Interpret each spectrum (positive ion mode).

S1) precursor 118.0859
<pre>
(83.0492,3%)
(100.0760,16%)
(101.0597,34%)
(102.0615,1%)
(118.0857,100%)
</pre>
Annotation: The ion is C5H12NO2+. Confidence 1.00. RT = 18 s.
Peaks: m/z 118.0857 precursor | m/z 101.0597 C5H9O2+ (NH3 lost) | m/z 100.0760 C5H10NO+ (H2O lost) | m/z 83.0492 C5H7O+ (H2O + NH3 lost)

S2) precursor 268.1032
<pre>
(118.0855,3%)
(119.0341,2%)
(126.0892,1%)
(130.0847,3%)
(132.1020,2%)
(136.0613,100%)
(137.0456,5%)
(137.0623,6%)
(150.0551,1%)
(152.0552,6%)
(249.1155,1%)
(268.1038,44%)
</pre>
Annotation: [M+H]+ of C10H13N5O4: Adenosine, Nc1ncnc2c1ncn2C1OC(CO)C(O)C1O. Likely class: Purine nucleosides. Confidence 0.91. RT = 18 s.
Peaks: m/z 268.1038 precursor | m/z 137.0456 C5H5N4O+ | m/z 136.0613 C5H6N5+ protonated adenine
Ranked candidates for C10H13N5O4 [M+H]+: Adenosine, Nc1ncnc2c1ncn2C1OC(CO)C(O)C1O: 0.91 | other: 0.09

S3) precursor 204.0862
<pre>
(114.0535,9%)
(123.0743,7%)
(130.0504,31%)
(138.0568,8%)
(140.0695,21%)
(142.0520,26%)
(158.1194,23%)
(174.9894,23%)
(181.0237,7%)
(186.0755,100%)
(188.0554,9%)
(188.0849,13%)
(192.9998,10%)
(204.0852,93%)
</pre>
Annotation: The ion is C8H14NO5+. Confidence 0.96. RT = 23 s.
Peaks: m/z 204.0852 precursor | m/z 188.0554 C7H10NO5+ (CH4 lost) | m/z 186.0755 C8H12NO4+ (H2O lost) | m/z 140.0695 C7H10NO2+ (CH2O2 + H2O lost) | m/z 130.0504 C5H8NO3+ (C3H6O2 lost)

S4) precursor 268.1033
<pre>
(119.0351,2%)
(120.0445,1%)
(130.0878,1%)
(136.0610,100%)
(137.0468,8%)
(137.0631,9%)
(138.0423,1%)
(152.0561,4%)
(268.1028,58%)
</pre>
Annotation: [M+H]+ of C10H13N5O4: Adenosine, Nc1ncnc2c1ncn2C1OC(CO)C(O)C1O. Likely class: Purine nucleosides. Confidence 0.92. RT = 52 s.
Peaks: m/z 268.1028 precursor | m/z 136.0610 C5H6N5+ protonated adenine
Ranked candidates for C10H13N5O4 [M+H]+: Adenosine, Nc1ncnc2c1ncn2C1OC(CO)C(O)C1O: 0.92 | other: 0.08

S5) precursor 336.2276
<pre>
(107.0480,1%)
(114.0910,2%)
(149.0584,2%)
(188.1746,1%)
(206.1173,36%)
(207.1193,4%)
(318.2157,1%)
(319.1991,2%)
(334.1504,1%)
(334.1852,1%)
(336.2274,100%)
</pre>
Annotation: C18H30N3O3+; most likely C18H29N3O3 as [M+H]+. No structure assigned. Likely class: Phenols. Confidence 0.99. RT = 89 s.
Peaks: m/z 336.2274 precursor | m/z 206.1173 C12H16NO2+ | m/z 114.0910 C6H12NO+
Ranked candidates for C18H29N3O3 [M+H]+: CC(=O)NCCCCNCCCNC(=O)CCc1ccc(O)cc1 (in silico): 0.22 | other: 0.78

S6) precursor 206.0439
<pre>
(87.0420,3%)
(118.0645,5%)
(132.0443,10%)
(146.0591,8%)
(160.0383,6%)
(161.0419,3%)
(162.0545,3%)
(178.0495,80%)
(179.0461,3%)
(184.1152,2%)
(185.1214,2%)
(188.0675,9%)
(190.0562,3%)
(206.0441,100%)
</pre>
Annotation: C10H8NO4+; most likely C10H7NO4 as [M+H]+. No structure assigned. Likely class: Quinolines and derivatives. Confidence 0.93. RT = 89 s.
Peaks: m/z 206.0441 precursor | m/z 178.0495 C9H8NO3+ (CO lost) | m/z 160.0383 C9H6NO2+ (CH2O2 lost) | m/z 132.0443 C8H6NO+ (C2H2O3 lost) | m/z 118.0645 C8H8N+ (C2O4 lost)
Ranked candidates for C10H7NO4 [M+H]+: xanthurenic acid, O=C(O)c1cc(O)c2cccc(O)c2n1: 0.26 | 6-hydroxykynurenic acid, O=C(O)c1cc(=O)c2cc(O)ccc2[nH]1: 0.05 | other: 0.69

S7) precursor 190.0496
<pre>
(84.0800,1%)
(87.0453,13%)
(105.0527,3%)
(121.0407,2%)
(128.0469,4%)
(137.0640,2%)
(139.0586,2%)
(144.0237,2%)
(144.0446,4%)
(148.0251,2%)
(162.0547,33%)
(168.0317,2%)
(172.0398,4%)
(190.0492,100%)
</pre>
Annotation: C10H8NO3+; most likely C10H7NO3 as [M+H]+. No structure assigned. Confidence 0.92. RT = 92 s.
Peaks: m/z 190.0492 precursor | m/z 172.0398 C10H6NO2+ (H2O lost) | m/z 162.0547 C9H8NO2+ (CO lost) | m/z 144.0446 C9H6NO+ (CH2O2 lost)
Ranked candidates for C10H7NO3 [M+H]+: 8-hydroxy-2-quinolinecarboxylic acid, O=C(O)c1ccc2cccc(O)c2n1: 0.09 | Kynurenic acid, O=C(O)c1cc(=O)c2ccccc2[nH]1: 0.05 | other: 0.86

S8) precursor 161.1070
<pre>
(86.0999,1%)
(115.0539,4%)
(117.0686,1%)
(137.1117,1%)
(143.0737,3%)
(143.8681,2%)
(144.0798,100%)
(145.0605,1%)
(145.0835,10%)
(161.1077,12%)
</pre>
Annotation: C10H13N2+; most likely C10H12N2 as [M+H]+. No structure assigned. Likely class: Indoles and derivatives. Confidence 0.97. RT = 95 s.
Peaks: m/z 161.1077 precursor | m/z 144.0798 C10H10N+ (NH3 lost) | m/z 115.0539 C9H7+ (CH6N2 lost)
Ranked candidates for C10H12N2 [M+H]+: Tryptamine, NCCc1c[nH]c2ccccc12: 0.20 | other: 0.80

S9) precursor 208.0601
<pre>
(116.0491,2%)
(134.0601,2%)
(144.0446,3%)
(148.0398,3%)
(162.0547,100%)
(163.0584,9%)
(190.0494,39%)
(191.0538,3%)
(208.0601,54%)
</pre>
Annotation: The ion is C10H10NO4+. Confidence 1.00. RT = 100 s.
Peaks: m/z 208.0601 precursor | m/z 190.0494 C10H8NO3+ (H2O lost) | m/z 162.0547 C9H8NO2+ (CH2O2 lost)

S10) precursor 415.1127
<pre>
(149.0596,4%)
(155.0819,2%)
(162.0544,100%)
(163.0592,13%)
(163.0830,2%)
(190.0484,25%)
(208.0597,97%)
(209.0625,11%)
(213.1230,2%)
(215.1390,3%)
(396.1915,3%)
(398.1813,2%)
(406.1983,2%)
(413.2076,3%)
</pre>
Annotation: The ion is C20H19N2O8+. Confidence 0.98. RT = 101 s.
Peaks: m/z 208.0597 C10H10NO4+ | m/z 162.0544 C9H8NO2+ | m/z 149.0596 C9H9O2+

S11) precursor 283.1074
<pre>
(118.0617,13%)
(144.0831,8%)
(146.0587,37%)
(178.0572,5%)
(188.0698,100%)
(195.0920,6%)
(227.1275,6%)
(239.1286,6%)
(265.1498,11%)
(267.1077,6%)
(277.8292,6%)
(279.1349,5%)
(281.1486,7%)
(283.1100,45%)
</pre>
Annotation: C16H15N2O3+; most likely C16H14N2O3 as [M+H]+. No structure assigned. Likely class: Indoles and derivatives. Confidence 0.98. RT = 113 s.
Peaks: m/z 283.1100 precursor | m/z 195.0920 C13H11N2+ (C3H4O3 lost) | m/z 188.0698 C11H10NO2+ (C5H5NO lost)

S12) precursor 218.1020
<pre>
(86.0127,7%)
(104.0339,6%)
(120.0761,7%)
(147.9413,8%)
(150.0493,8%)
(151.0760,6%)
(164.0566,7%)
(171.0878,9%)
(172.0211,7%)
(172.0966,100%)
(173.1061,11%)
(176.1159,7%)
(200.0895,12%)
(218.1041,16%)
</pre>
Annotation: The ion is C9H16NO5+. Likely class: Carboxylic acids and derivatives. Confidence 0.97. RT = 114 s.
Peaks: m/z 218.1041 precursor | m/z 172.0966 C8H14NO3+ (CH2O2 lost) | m/z 104.0339 C3H6NO3+

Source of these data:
Species: Mus musculus
Acquired on: maXis
Study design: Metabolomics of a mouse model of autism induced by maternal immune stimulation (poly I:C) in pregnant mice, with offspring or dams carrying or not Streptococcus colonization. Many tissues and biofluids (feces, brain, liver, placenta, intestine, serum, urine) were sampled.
This injection: treatment: poly I:C, Streptococcus; material: feces
Dataset: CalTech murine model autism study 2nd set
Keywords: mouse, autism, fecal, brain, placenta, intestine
